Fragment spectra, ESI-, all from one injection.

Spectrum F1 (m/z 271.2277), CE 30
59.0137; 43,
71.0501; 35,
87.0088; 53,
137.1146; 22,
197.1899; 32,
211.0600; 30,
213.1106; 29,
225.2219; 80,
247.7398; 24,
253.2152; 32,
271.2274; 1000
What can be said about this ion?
Main product ions: 225.2219 C15H29O-, 87.0088 C3H3O3-, 71.0501 C4H7O-, 59.0137 C2H3O2-. Ion formula C16H31O3-; adduct and structure open. Estimated probability 0.98. It comes off at 2.7 min.

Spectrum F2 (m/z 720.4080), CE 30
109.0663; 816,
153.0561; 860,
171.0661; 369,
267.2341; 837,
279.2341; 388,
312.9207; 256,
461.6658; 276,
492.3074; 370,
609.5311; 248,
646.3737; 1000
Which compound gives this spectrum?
Ion formula C35H63NO12P-; adduct and structure open. Class: Glycerophospholipids. Estimated probability 0.95. It comes off at 2.8 min.

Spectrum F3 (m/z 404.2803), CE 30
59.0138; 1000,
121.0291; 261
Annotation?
Assigned ions: 121.0291 C7H5O2-, 59.0138 C2H3O2-. Ion formula C24H38NO4-; adduct and structure open. Estimated probability 0.94. It comes off at 2.8 min.

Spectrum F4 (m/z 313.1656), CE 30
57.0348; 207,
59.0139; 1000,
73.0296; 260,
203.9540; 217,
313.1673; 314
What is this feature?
Fragments: 73.0296 C3H5O2-, 59.0139 C2H3O2-. Ion formula C16H25O6-; adduct and structure open. Estimated probability 0.91. It comes off at 2.8 min.

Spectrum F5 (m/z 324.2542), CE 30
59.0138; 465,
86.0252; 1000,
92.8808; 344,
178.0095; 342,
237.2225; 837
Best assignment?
Main product ions: 237.2225 C16H29O-, 86.0252 C3H4NO2-, 59.0138 C2H3O2-. Ion formula C19H34NO3-; adduct and structure open. Estimated probability 0.99. It comes off at 2.8 min.

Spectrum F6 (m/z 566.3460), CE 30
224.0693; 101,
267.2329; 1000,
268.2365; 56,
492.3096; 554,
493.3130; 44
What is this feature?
Fragments: 492.3096 C24H47NO7P-, 267.2329 C17H31O2-, 224.0693 C7H15NO5P-. Ion formula C27H53NO9P-; adduct and structure open. Class: Glycerophospholipids. Estimated probability 1.00. It comes off at 2.9 min.

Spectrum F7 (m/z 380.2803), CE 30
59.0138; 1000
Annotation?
Ion formula C22H38NO4-; adduct and structure open. Estimated probability 0.98. It comes off at 3.0 min.

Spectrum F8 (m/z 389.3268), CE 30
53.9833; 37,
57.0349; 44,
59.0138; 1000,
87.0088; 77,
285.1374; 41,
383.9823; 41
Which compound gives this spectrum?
Assigned ions: 87.0088 C3H3O3-, 59.0138 C2H3O2-, 57.0349 C3H5O-. Ion formula C22H45O5-; adduct and structure open. Estimated probability 0.95. It comes off at 3.0 min.

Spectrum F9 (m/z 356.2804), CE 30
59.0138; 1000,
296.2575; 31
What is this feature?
Ion formula C20H38NO4-; adduct and structure open. Estimated probability 0.97. It comes off at 3.1 min.

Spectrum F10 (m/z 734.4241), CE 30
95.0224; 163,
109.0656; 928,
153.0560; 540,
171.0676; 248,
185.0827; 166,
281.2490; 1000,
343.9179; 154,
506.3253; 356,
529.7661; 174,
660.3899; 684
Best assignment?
Fragment formulas: 660.3899 C33H59NO10P-, 281.2490 C18H33O2-, 109.0656 C7H9O-. Ion formula C36H65NO12P-; adduct and structure open. Class: Glycerophospholipids. Estimated probability 0.97. It comes off at 3.1 min.

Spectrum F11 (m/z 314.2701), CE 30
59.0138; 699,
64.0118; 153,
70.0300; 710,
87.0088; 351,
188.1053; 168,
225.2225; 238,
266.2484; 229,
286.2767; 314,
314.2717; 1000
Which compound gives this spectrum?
Peaks explained: 225.2225 C15H29O-, 87.0088 C3H3O3-, 70.0300 C3H4NO-, 59.0138 C2H3O2-. Ion formula C18H36NO3-; adduct and structure open. Estimated probability 0.99. It comes off at 3.1 min.

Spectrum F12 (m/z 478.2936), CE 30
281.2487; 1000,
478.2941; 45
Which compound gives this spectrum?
C23H45NO7P-; most likely C23H46NO7P as [M-H]-. No structure assigned. Class: Glycerophospholipids. Estimated probability 1.00. It comes off at 3.2 min.

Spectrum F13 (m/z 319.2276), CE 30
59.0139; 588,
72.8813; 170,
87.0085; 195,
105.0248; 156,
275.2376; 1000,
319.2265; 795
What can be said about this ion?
Fragments: 275.2376 C19H31O-, 87.0085 C3H3O3-, 59.0139 C2H3O2-. C20H31O3-; most likely C20H32O3 as [M-H]-. No structure assigned. Estimated probability 0.94. It comes off at 3.5 min.

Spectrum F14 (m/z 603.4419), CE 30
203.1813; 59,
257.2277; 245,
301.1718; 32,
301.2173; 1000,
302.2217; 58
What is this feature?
Ion formula C40H59O4-; adduct and structure open. Class: Fatty Acyls. Estimated probability 0.99. It comes off at 3.6 min.

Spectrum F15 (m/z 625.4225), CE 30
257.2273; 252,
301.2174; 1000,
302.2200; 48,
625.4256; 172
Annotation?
Ion formula C40H58NaO4-; adduct and structure open. Another ion of the same compound would help confirm this. Estimated probability 0.97. It comes off at 3.6 min.

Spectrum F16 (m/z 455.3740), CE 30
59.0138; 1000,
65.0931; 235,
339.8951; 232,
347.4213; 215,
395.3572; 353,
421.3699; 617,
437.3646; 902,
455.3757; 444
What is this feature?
Fragments: 437.3646 C27H49O4-, 59.0138 C2H3O2-. Ion formula C27H51O5-; adduct and structure open. Estimated probability 0.97. It comes off at 3.6 min.

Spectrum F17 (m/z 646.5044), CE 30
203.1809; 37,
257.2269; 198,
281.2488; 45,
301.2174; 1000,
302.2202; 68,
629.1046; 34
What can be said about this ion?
Fragment formulas: 301.2174 C20H29O2-, 281.2488 C18H33O2-, 257.2269 C19H29-. Precursor ion composition C39H68NO6-; no structure assigned. It comes off at 3.6 min.

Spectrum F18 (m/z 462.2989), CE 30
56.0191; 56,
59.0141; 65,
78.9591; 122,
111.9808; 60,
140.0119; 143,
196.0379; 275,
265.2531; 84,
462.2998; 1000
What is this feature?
Fragment formulas: 196.0379 C5H11NO5P-, 140.0119 C2H7NO4P-. Ion formula C23H45NO6P-; adduct and structure open. Class: Glycerophospholipids. Estimated probability 0.99. It comes off at 3.7 min.

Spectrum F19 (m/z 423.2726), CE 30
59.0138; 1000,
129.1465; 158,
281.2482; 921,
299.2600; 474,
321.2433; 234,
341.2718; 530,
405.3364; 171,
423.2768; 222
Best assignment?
Ion formula C22H40NaO6-; adduct and structure open. Another ion of the same compound would help confirm this. Estimated probability 0.97. It comes off at 3.8 min.

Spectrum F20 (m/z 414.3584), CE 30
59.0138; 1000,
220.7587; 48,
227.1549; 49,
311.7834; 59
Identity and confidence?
Ion formula C24H48NO4-; adduct and structure open. Estimated probability 0.92. It comes off at 3.8 min.

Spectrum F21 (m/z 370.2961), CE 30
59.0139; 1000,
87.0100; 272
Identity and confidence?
Ion formula C21H40NO4-; adduct and structure open. Estimated probability 0.97. It comes off at 3.8 min.

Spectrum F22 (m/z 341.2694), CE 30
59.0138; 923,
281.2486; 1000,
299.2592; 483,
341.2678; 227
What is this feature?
Peaks explained: 281.2486 C18H33O2-, 59.0138 C2H3O2-. Ion formula C20H37O4-; adduct and structure open. Class: Fatty Acyls. Estimated probability 1.00. It comes off at 3.8 min.

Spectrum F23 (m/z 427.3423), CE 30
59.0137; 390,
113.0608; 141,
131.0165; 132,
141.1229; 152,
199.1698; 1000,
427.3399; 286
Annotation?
Assigned ions: 199.1698 C12H23O2-, 113.0608 C6H9O2-, 59.0137 C2H3O2-. Ion formula C25H47O5-; adduct and structure open. Estimated probability 1.00. It comes off at 3.9 min.

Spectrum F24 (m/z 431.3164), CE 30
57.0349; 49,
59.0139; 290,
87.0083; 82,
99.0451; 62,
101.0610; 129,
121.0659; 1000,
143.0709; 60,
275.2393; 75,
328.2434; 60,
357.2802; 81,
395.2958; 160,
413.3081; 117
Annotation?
Peaks explained: 121.0659 C8H9O-, 59.0139 C2H3O2-. Ion formula C27H43O4-; adduct and structure open. Class: Steroids and steroid derivatives. Estimated probability 1.00. It comes off at 4.0 min.

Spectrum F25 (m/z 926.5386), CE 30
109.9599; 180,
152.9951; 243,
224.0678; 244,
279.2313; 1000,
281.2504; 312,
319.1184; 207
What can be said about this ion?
No annotation. It comes off at 4.0 min.

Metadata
Sample origin: Caenorhabditis elegans
Mass spectrometer: Thermo Orbitrap ID-X Tribrid
Preparation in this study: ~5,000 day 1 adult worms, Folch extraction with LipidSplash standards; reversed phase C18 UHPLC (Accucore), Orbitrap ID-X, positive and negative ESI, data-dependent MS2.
Run details: time: day 1 adult; genotype: osm-8(dr170) ptr-23(dr180) double mutant; material: whole worms (day 1 adults); method: negative mode lipidomics, C18; medium: NGM plates with OP50, 51 mM NaCl
Study: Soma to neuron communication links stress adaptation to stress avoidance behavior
